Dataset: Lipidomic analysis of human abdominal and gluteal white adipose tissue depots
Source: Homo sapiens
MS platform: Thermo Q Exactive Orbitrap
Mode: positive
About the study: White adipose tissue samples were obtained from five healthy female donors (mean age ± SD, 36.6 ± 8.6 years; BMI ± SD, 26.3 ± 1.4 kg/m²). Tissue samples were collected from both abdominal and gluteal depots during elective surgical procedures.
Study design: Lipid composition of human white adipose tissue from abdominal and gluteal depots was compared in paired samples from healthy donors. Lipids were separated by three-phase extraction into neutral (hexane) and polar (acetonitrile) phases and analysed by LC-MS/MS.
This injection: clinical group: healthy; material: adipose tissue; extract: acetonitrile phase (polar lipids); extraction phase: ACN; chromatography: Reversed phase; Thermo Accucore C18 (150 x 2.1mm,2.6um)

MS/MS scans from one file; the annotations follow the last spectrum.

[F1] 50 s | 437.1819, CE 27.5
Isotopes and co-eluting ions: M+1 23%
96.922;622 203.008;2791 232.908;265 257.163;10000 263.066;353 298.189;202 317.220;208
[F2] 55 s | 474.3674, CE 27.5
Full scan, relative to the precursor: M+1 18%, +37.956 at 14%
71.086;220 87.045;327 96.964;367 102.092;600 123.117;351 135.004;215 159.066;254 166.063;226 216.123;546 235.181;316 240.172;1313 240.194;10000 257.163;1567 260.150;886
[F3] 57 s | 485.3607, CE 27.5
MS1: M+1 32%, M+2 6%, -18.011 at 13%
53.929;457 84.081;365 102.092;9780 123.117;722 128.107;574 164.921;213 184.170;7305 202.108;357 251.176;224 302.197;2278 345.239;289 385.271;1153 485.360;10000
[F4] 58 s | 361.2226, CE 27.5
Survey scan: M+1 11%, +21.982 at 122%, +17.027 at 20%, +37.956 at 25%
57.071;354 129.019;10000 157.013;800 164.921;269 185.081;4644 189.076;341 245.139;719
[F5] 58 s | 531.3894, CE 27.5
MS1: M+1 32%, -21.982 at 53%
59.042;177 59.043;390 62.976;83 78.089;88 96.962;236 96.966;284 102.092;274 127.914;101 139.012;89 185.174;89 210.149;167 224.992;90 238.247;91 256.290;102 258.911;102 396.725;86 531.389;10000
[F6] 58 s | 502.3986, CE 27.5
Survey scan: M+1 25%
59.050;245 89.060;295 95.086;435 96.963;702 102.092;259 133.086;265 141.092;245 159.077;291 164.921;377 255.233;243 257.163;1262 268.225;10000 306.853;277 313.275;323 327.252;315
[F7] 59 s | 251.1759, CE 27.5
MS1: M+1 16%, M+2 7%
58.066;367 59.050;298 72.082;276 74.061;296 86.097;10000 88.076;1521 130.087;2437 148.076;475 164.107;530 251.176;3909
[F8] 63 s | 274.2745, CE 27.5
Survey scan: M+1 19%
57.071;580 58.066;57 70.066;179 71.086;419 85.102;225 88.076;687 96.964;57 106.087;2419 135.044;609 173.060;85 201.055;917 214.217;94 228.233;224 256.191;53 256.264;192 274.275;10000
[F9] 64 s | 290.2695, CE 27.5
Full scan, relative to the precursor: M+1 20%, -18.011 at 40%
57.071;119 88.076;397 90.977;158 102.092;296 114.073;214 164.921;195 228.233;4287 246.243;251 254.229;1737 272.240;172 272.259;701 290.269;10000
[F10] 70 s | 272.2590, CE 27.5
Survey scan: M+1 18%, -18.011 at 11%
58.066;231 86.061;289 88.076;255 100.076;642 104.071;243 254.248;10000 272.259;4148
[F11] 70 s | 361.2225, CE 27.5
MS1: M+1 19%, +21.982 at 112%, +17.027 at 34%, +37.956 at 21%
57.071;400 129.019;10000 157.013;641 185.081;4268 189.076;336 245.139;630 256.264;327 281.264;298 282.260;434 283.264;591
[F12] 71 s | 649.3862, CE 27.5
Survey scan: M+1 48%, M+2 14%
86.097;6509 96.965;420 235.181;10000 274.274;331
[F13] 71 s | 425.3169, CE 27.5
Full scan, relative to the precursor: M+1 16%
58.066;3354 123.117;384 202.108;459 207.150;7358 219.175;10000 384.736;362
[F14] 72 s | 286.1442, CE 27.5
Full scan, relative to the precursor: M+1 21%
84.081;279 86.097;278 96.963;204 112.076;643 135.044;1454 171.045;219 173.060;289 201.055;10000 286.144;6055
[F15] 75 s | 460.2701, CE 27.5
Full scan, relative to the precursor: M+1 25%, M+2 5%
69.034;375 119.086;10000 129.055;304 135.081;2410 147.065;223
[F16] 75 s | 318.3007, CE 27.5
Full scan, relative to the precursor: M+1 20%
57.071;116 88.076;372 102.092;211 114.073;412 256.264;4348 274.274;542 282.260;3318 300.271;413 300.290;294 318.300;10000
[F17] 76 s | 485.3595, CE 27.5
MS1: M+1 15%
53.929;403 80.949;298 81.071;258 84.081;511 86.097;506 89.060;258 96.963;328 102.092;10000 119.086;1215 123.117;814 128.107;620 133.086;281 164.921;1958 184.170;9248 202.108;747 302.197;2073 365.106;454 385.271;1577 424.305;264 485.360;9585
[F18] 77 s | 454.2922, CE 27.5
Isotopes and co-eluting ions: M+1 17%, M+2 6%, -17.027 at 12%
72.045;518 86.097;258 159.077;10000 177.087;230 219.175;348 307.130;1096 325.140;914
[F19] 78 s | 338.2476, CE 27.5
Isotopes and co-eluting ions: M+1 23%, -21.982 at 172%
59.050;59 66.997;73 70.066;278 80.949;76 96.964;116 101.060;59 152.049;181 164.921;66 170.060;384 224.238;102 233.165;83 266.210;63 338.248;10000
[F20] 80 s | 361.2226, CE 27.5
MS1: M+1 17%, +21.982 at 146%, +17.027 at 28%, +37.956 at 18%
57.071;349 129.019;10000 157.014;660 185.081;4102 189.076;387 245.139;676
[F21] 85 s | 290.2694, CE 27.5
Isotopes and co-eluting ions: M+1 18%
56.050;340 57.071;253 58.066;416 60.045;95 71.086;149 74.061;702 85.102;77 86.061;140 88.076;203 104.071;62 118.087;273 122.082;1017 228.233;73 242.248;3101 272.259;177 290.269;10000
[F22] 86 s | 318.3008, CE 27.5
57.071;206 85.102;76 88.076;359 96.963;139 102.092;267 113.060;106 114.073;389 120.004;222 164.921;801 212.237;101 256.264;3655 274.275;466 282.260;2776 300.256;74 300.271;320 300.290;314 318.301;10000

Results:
F1 (437.1819): No annotation.
F2 (474.3674): No confident match or formula.
F3 (485.3607): Likely formula C26H48N2O6 ([M+H]+, ion C26H49N2O6+). Likely class: Piperidines.
Structure candidates for C26H48N2O6 [M+H]+, most likely first: CC1(C)CC(OC(=O)CCC(=O)OC2CC(C)(C)N(CCO)C(C)(C)C2)CC(C)(C)N1CCO 0.49; CCON1C(C)(C)CC(OC(=O)CCC(=O)OC2CC(C)(C)N(OCC)C(C)(C)C2)CC1(C)C 0.05; not listed 0.46
Assigned peaks: m/z 102.092 C5H12NO+; m/z 123.117 C9H15+; m/z 128.107 C7H14NO+; m/z 184.170 C11H22NO+; m/z 302.197 C15H28NO5+; m/z 385.271 C20H37N2O5+; m/z 485.360 C26H49N2O6+ precursor
F4 (361.2226): Level 2: Tributyl citrate | C18H32O7 | [M+H]+ | CCCCOC(=O)CC(O)(CC(=O)OCCCC)C(=O)OCCCC. Class: Organic acids and derivatives > Carboxylic acids and derivatives.
Assigned peaks: m/z 57.071 C4H9+; m/z 129.019 C5H5O4+; m/z 157.013 C6H5O5+; m/z 185.081 C9H13O4+
F5 (531.3894): Unknown.
F6 (502.3986): Unassigned.
F7 (251.1759): [M+H]+ of Lidocaine-N-Oxide (C14H22N2O2); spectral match. CC[N+]([O-])(CC)CC(=O)Nc1c(C)cccc1C. Compound class: Organic acids and derivatives / Carboxylic acids and derivatives.
Assigned peaks: m/z 58.066 C3H8N+; m/z 72.082 C4H10N+; m/z 74.061 C3H8NO+; m/z 86.097 C5H12N+; m/z 88.076 C4H10NO+; m/z 130.087 C6H12NO2+; m/z 148.076 C9H10NO+; m/z 164.107 C10H14NO+ loss of C4H9NO; m/z 251.176 C14H23N2O2+ precursor
F8 (274.2745): Ion formula C16H36NO2+; adduct and structure open.
Structure candidates, most likely first: Palmitic acid, CCCCCCCCCCCCCCCC(=O)O as [M+NH4]+ 0.30; Lauryldiethanolamine, CCCCCCCCCCCCN(CCO)CCO as [M+H]+ 0.13; not listed 0.57
Assigned peaks: m/z 57.071 C4H9+; m/z 70.066 C4H8N+; m/z 71.086 C5H11+; m/z 85.102 C6H13+; m/z 88.076 C4H10NO+; m/z 106.087 C4H12NO2+; m/z 228.233 C14H30NO+ loss of C2H6O; m/z 256.264 C16H34NO+ loss of H2O; m/z 274.275 C16H36NO2+ precursor
F9 (290.2695): Ion formula C16H36NO3+; adduct and structure open.
Structure candidates for C16H35NO3 [M+H]+, most likely first: 2-[decyl-[2-(2-hydroxyethoxy)ethyl]amino]ethanol, CCCCCCCCCCN(CCO)CCOCCO 0.18; not listed 0.82
Assigned peaks: m/z 88.076 C4H10NO+; m/z 102.092 C5H12NO+; m/z 228.233 C14H30NO+ loss of C2H6O2; m/z 246.243 C14H32NO2+ loss of C2H4O; m/z 272.259 C16H34NO2+ loss of H2O; m/z 290.269 C16H36NO3+ precursor
F10 (272.2590): Likely formula C16H33NO2 ([M+H]+, ion C16H34NO2+).
Structure candidates for C16H33NO2 [M+H]+, most likely first: CCCCCCCCCCCCN1CCOC(O)C1 (in silico) 0.11; not listed 0.89
Assigned peaks: m/z 100.076 C5H10NO+; m/z 254.248 C16H32NO+ loss of H2O; m/z 272.259 C16H34NO2+ precursor
F11 (361.2225): [M+H]+ of Tributyl citrate (C18H32O7); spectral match. CCCCOC(=O)CC(O)(CC(=O)OCCCC)C(=O)OCCCC. Class: Organic acids and derivatives > Carboxylic acids and derivatives.
Assigned peaks: m/z 57.071 C4H9+; m/z 129.019 C5H5O4+; m/z 157.013 C6H5O5+; m/z 185.081 C9H13O4+
F12 (649.3862): Unassigned.
F13 (425.3169): Ion formula C27H41N2O2+; adduct and structure open.
Structure candidates for C27H40N2O2 [M+H]+, most likely first: CCN(CC(=O)Nc1c(C)cccc1C)Cc1cc(C(C)(C)C)c(O)c(C(C)(C)C)c1 (in silico) 0.12; not listed 0.88
Assigned peaks: m/z 58.066 C3H8N+; m/z 207.150 C12H19N2O+; m/z 219.175 C15H23O+
F14 (286.1442): Neutral formula C17H19NO3 ([M+H]+); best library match Piperine, SMILES O=C(C=CC=Cc1ccc2c(c1)OCO2)N1CCCCC1. Belongs to Alkaloids and derivatives.
Assigned peaks: m/z 84.081 C5H10N+ tetrahydropyridinium (piperidine type); m/z 86.097 C5H12N+; m/z 112.076 C6H10NO+; m/z 135.044 C8H7O2+; m/z 171.045 C11H7O2+; m/z 173.060 C11H9O2+; m/z 201.055 C12H9O3+ loss of C5H11N; m/z 286.144 C17H20NO3+ precursor
F15 (460.2701): The ion is best explained as C26H38NO6+.
Assigned peaks: m/z 119.086 C9H11+; m/z 135.081 C9H11O+
F16 (318.3007): Ion formula C18H40NO3+; adduct and structure open. Confidence 0.99.
Assigned peaks: m/z 88.076 C4H10NO+; m/z 102.092 C5H12NO+; m/z 256.264 C16H34NO+ loss of C2H6O2; m/z 274.274 C16H36NO2+ loss of C2H4O; m/z 300.290 C18H38NO2+ loss of H2O; m/z 318.300 C18H40NO3+ precursor
F17 (485.3595): Likely formula C26H48N2O6 ([M+H]+, ion C26H49N2O6+).
Structure candidates for C26H48N2O6 [M+H]+, most likely first: CC1(C)CC(OC(=O)CCC(=O)OC2CC(C)(C)N(CCO)C(C)(C)C2)CC(C)(C)N1CCO 0.49; CCON1C(C)(C)CC(OC(=O)CCC(=O)OC2CC(C)(C)N(OCC)C(C)(C)C2)CC1(C)C 0.05; not listed 0.46
Assigned peaks: m/z 84.081 C5H10N+; m/z 86.097 C5H12N+; m/z 102.092 C5H12NO+; m/z 119.086 C9H11+; m/z 123.117 C9H15+; m/z 128.107 C7H14NO+; m/z 184.170 C11H22NO+; m/z 202.108 C9H16NO4+; m/z 302.197 C15H28NO5+; m/z 385.271 C20H37N2O5+; m/z 485.360 C26H49N2O6+ precursor
F18 (454.2922): Likely formula C23H36N2O6 ([M+NH4]+, ion C23H40N3O6+). Likely class: Carboxylic acids and derivatives. Confidence 0.96.
Structure candidates for C23H36N2O6 [M+NH4]+, most likely first: CC(C)(C)c1cc(CCC(=O)OCCNC(=O)C(=O)NCCO)cc(C(C)(C)C)c1O (in silico) 0.23; not listed 0.77
Assigned peaks: m/z 72.045 C3H6NO+; m/z 159.077 C6H11N2O3+; m/z 325.140 C15H21N2O6+
F19 (338.2476): Not annotated.
F20 (361.2226): Level 2: Tributyl citrate | C18H32O7 | [M+H]+ | CCCCOC(=O)CC(O)(CC(=O)OCCCC)C(=O)OCCCC. Class: Organic acids and derivatives > Carboxylic acids and derivatives.
Assigned peaks: m/z 57.071 C4H9+; m/z 129.019 C5H5O4+; m/z 157.014 C6H5O5+; m/z 185.081 C9H13O4+
F21 (290.2694): Likely formula C16H35NO3 ([M+H]+, ion C16H36NO3+). Likely class: Organonitrogen compounds.
Structure candidates for C16H35NO3 [M+H]+, most likely first: N,N-bis(2-hydroxyethyl)dodecan-1-amine oxide, CCCCCCCCCCCC[N+]([O-])(CCO)CCO 0.49; not listed 0.51
Assigned peaks: m/z 56.050 C3H6N+; m/z 57.071 C4H9+; m/z 58.066 C3H8N+; m/z 71.086 C5H11+; m/z 74.061 C3H8NO+; m/z 86.061 C4H8NO+; m/z 88.076 C4H10NO+; m/z 118.087 C5H12NO2+; m/z 122.082 C4H12NO3+; m/z 242.248 C15H32NO+ loss of CH4O2; m/z 272.259 C16H34NO2+ loss of H2O; m/z 290.269 C16H36NO3+ precursor
F22 (318.3008): Ion formula C18H40NO3+; adduct and structure open.
Assigned peaks: m/z 57.071 C4H9+; m/z 88.076 C4H10NO+; m/z 102.092 C5H12NO+; m/z 256.264 C16H34NO+ loss of C2H6O2; m/z 274.275 C16H36NO2+ loss of C2H4O; m/z 300.290 C18H38NO2+ loss of H2O; m/z 318.301 C18H40NO3+ precursor
